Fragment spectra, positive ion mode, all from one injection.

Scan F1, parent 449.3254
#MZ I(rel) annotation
67.054 5 C5H7+
81.070 5 C6H9+
85.065 14 C5H9O+
95.049 4
95.085 5 C7H11+
105.070 4
107.085 9 C8H11+
109.065 4 C7H9O+
109.101 5 C8H13+
113.059 9 C6H9O2+
119.085 3
121.101 9 C9H13+
133.101 6 C10H13+
135.117 4 C10H15+
143.085 3
145.101 8 C11H13+
147.117 24 C11H15+
157.101 10 C12H13+
159.117 13 C12H15+
161.132 5 C12H17+
171.117 6 C13H15+
173.132 10 C13H17+
175.112 8 C12H15O+
185.132 3
197.131 4 C15H17+
253.195 61
254.198 7
271.205 91 C19H27O+
272.208 9
289.215 100 C19H29O2+
290.219 10
373.274 9 C24H37O3+ (loss of C3H8O2)
413.306 3
431.315 34 C27H43O4+ (loss of H2O)
432.318 4
449.327 14 C27H45O5+ precursor
Assignment: Composition C27H45O5+; not identified further. Likely class: Steroids and steroid derivatives. (p = 1.00). tR 329 s.

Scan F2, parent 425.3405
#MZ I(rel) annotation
67.055 17 C5H7+
69.070 19 C5H9+
81.070 50 C6H9+
93.070 29 C7H9+
95.085 100 C7H11+
97.101 16 C7H13+
105.070 26 C8H9+
107.085 47 C8H11+
109.101 62 C8H13+
111.080 16 C7H11O+
119.085 37 C9H11+
121.101 55 C9H13+
123.116 28 C9H15+
133.101 57 C10H13+
135.116 42 C10H15+
145.101 23 C11H13+
147.117 45 C11H15+
149.096 17 C10H13O+
149.132 43 C11H17+
151.075 27 C9H11O2+
159.117 31 C12H15+
161.132 36 C12H17+
163.148 25 C12H19+
171.117 16 C13H15+
173.132 27 C13H17+
175.148 38 C13H19+
177.164 35 C13H21+
187.148 31 C14H19+
189.163 41 C14H21+
191.107 25 C12H15O2+
199.148 17 C15H19+
201.164 20 C15H21+
203.179 32 C15H23+
285.242 61
407.331 20 C29H43O+ (loss of H2O)
425.343 86 C29H45O2+ precursor
Assignment: Composition C29H45O2+; not identified further. (p = 0.97). tR 329 s.

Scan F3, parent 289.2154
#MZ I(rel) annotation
67.054 19 C5H7+
69.070 7 C5H9+
79.054 9 C6H7+
81.070 25 C6H9+
83.085 9 C6H11+
91.054 12 C7H7+
93.070 10 C7H9+
95.086 34 C7H11+
105.070 27 C8H9+
107.085 19 C8H11+
109.101 18 C8H13+
119.086 35 C9H11+
121.101 29 C9H13+
131.086 11 C10H11+
133.101 36 C10H13+
135.080 7 C9H11O+
135.116 7 C10H15+
145.101 27 C11H13+
147.080 6 C10H11O+
147.117 57 C11H15+
149.132 6 C11H17+
151.075 7 C9H11O2+
157.101 18 C12H13+
159.117 42 C12H15+
161.095 10 C11H13O+
161.132 21 C12H17+
171.117 7 C13H15+
173.132 24 C13H17+
175.112 21 C12H15O+
175.148 7 C13H19+
177.127 8 C12H17O+
253.194 84 C19H25+ (loss of 2 H2O)
257.189 9 C18H25O+ (loss of CH4O)
271.173 14
271.205 90 C19H27O+ (loss of H2O)
289.216 100 C19H29O2+ precursor
Assignment: Composition C19H29O2+; not identified further. Likely class: Steroids and steroid derivatives. (p = 1.00). tR 330 s.

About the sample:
Source: Mus musculus
Acquired on: Q Exactive
Extract: methanol-water (1:1)
Sleep: sleep deprivation
Strain: C57BL/6N
Treatment: MV
Material: stool
Latitude and longitude as deposited: 42.06 N, 87.67 W
Time: pre sleep deprivation
Method: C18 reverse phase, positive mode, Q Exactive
Project: ONR Primary - Stool
